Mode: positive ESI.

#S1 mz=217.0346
[86.0966,18] [141.0183,100][C6H5O4+ (C2H4O3 lost)] [143.0339,4][C6H7O4+ (C2H2O3 lost)] [155.0339,8][C7H7O4+ (CH2O3 lost)] [199.0233,12][C8H7O6+ (H2O lost)]
Call: The ion is best explained as C8H9O7+. Retention 75 s.

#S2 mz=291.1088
[81.0338,52][C5H5O+] [84.9598,6] [85.0286,39][C4H5O2+] [87.0076,19][C3H3O3+] [99.0440,25][C5H7O2+]
[109.0286,66][C6H5O2+] [127.0390,100][C6H7O3+] [203.0817,6] [231.0485,7]
Call: The ion is C12H19O8+. Likely class: Organooxygen compounds. Estimated probability 1.00. Retention 76 s.
Ranked candidates for C12H20O9 [M+H-H2O]+: CC(C)OC1OC(COC(=O)CC(=O)O)C(O)C(O)C1O (in silico) 0.18 | not listed 0.82

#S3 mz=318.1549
[85.0285,100][C4H5O2+] [91.0387,4][C3H7O3+] [97.0285,19][C5H5O2+] [121.0650,87][C8H9O+] [127.0391,28][C6H7O3+]
[145.0497,50][C6H9O4+] [179.0700,4] [187.0754,37][C12H11O2+] [205.0863,17][C12H13O3+] [229.0859,6][C14H13O3+ (H11NO4 lost)]
Call: Putatively Salidroside (C14H20O7, [M+NH4]+): OCC1OC(OCCc2ccc(O)cc2)C(O)C(O)C1O Alternative with the same formula: 2-[4-(2-hydroxyethyl)phenoxy]-6-(hydroxymethyl)oxane-3,4,5-triol (OCCc1ccc(OC2OC(CO)C(O)C(O)C2O)cc1). (Organooxygen compounds). Retention 82 s.

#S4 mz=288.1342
[95.0605,20][C5H7N2+] [112.0870,100][C5H10N3+] [138.0662,7][C6H8N3O+] [145.0286,24][C9H5O2+] [177.0546,89][C10H9O3+]
[288.1335,24][C15H18N3O3+ (precursor)]
Call: The ion is C15H18N3O3+. Estimated probability 0.99. Retention 83 s.

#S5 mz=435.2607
[100.0758,35][C5H10NO+] [112.1122,41][C7H14N+] [129.1387,54][C7H17N2+] [147.0441,77][C9H7O2+] [171.1493,33][C9H19N2O+]
[204.1023,15][C12H14NO2+] [245.2332,19][C12H29N4O+] [275.1760,8][C16H23N2O2+] [317.1858,8][C18H25N2O3+] [391.2707,100][C21H35N4O3+ (CO2 lost)]
Call: Ion C22H35N4O5+, likely [M+H]+ of C22H34N4O5; structure open. Likely class: Cinnamic acids and derivatives. Estimated probability 0.91. Retention 85 s.
Ranked candidates for C22H34N4O5 [M+H]+: NCCCN(CCCCNCCCNC(=O)CC(=O)O)C(=O)C=Cc1ccc(O)cc1 (in silico) 0.09 | O=C(O)CC(=O)NCCCNCCCCNCCCNC(=O)C=Cc1ccc(O)cc1 (in silico) 0.05 | not listed 0.86

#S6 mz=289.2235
[84.0808,7][C5H10N+] [90.9766,22] [100.0758,100][C5H10NO+] [112.1122,84][C7H14N+] [129.1386,96][C7H17N2+]
[166.0498,56] [171.1495,79][C9H19N2O+] [245.2336,20][C12H29N4O+ (CO2 lost)] [257.0636,7] [289.2201,7]
Call: Ion C13H29N4O3+, likely [M+H]+ of C13H28N4O3; structure open. Likely class: Carboxylic acids and derivatives. Estimated probability 0.92. Retention 86 s.
Ranked candidates for C13H28N4O3 [M+H]+: NCCCNCCCCNCCCNC(=O)CC(=O)O (in silico) 0.19 | not listed 0.81

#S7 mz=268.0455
[136.0757,14][C8H10NO+] [150.0553,28][C8H8NO2+] [178.0501,48][C9H8NO3+ (C2H2O4 lost)] [194.0449,100][C9H8NO4+ (C2H2O3 lost)] [204.0658,6]
[222.0407,31][C10H8NO5+ (CH2O2 lost)] [222.0750,21] [250.0348,56][C11H8NO6+ (H2O lost)]
Call: Ion C11H10NO7+, likely [M+H]+ of C11H9NO7; structure open. Estimated probability 0.94. Retention 87 s.

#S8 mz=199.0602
[95.0492,20][C6H7O+] [123.0441,13][C7H7O2+ (C2H4O3 lost)] [140.0469,100][C7H8O3+•] [155.0704,22][C8H11O3+ (CO2 lost)] [181.0499,6][C9H9O4+ (H2O lost)]
Call: [M+H]+, C9H10O5, COc1cc(C(=O)O)cc(OC)c1O, Syringic acid [level 2]. Belongs to Benzene and substituted derivatives. Retention 90 s.

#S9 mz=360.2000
[81.0699,4][C6H9+] [102.0914,100][C5H12NO+] [123.1168,21][C9H15+] [198.0521,5] [360.2028,53][C17H30NO7+ (precursor)]
Call: Ion C17H30NO7+, likely [M+H]+ of C17H29NO7; structure open. Estimated probability 0.90. Retention 91 s.
Ranked candidates for C17H29NO7 [M+H]+: CC1(C)CC(OC(=O)CC(CC(=O)O)C(=O)O)CC(C)(C)N1CCO (in silico) 0.13 | not listed 0.87

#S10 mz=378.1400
[95.0491,4][C6H7O+] [123.0440,12][C7H7O2+] [140.0468,61][C7H8O3+•] [155.0705,64][C8H11O3+] [181.0492,9][C9H9O4+]
[199.0602,100][C9H11O5+]
Call: [M+NH4]+ of C15H20O10: Glucosyringic acid, COc1cc(C(=O)O)cc(OC)c1OC1OC(CO)C(O)C(O)C1O, or an isomer much like it. Likely class: Tannins. Estimated probability 0.92. Retention 91 s.
Ranked candidates for C15H20O10 [M+NH4]+: Glucosyringic acid, COc1cc(C(=O)O)cc(OC)c1OC1OC(CO)C(O)C(O)C1O 0.40 | Benzoic acid + 1O, 2MeO, O-Hex, COc1cc(C(=O)OC2OC(CO)C(O)C(O)C2O)cc(OC)c1O 0.12 | not listed 0.48

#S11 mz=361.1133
[95.0493,14][C6H7O+] [117.0746,4] [123.0442,20][C7H7O2+] [129.0184,38][C5H5O4+] [140.0468,100][C7H8O3+•]
[155.0702,89][C8H11O3+] [181.0493,19][C9H9O4+] [185.0807,8][C9H13O4+] [199.0602,100][C9H11O5+] [268.0264,6]
Call: Ion C15H21O10+, likely [M+H]+ of C15H20O10; structure open. Likely class: Tannins. Estimated probability 0.98. Retention 91 s.
Ranked candidates for C15H20O10 [M+H]+: Benzoic acid + 1O, 2MeO, O-Hex, COc1cc(C(=O)OC2OC(CO)C(O)C(O)C2O)cc(OC)c1O 0.29 | Glucosyringic acid, COc1cc(C(=O)O)cc(OC)c1OC1OC(CO)C(O)C(O)C1O 0.13 | not listed 0.58

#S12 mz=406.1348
[85.0286,100][C4H5O2+] [87.0078,30][C3H3O3+] [97.0285,43][C5H5O2+] [105.0183,48][C3H5O4+] [109.0285,78][C6H5O2+]
[127.0391,89][C6H7O3+] [141.0547,63][C7H9O3+] [145.0497,39][C6H9O4+] [159.0290,29][C6H7O5+] [249.0760,29][C13H13O5+]
Call: Ion C16H24NO11+, likely [M+NH4]+ of C16H20O11; structure open. Likely class: Organooxygen compounds. Estimated probability 0.99. Retention 92 s.
Ranked candidates for C16H20O11 [M+NH4]+: COc1cc(OC2OC(COC(=O)CC(=O)O)C(O)C(O)C2O)ccc1O (in silico) 0.13 | not listed 0.87

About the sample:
Organism: Zea mays
Instrument: Q-Exactive
Preparation in this study: Plant tissue extracts analysed by untargeted LC-MS/MS on a Q-Exactive.
Material: root
Time: time point T4
Treatment: uninoculated control
Data set: Corn Time Laps II
Tags: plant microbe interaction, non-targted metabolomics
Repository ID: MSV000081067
